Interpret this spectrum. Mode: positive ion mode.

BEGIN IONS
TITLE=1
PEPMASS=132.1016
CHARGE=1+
82.0655 100 C5H8N+ loss of CH6O2
84.9594 463
85.0287 76
86.0962 999 C5H12N+ loss of CH2O2
90.0294 102
97.0064 97
102.9725 115
116.0476 78
118.0640 61
END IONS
C6H14NO2+; most likely C6H13NO2 as [M+H]+. No structure assigned. Likely class: Carboxylic acids and derivatives. Confidence 0.95. It comes off at 56 s.
Possible structures for C6H13NO2 [M+H]+ (probability): Leucine, CC(C)CC(N)C(=O)O (0.47); Isoleucine, CCC(C)C(N)C(=O)O (0.05); not listed (0.48)

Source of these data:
Acquired on: maXis
Medium: fecal culture medium with bile salts
Time: 72 h anaerobic incubation
Extract: methanol
Method: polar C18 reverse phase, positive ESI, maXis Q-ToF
Run type: medium control
Strain: Lactobacillus gasseri EX336960VC07
Project: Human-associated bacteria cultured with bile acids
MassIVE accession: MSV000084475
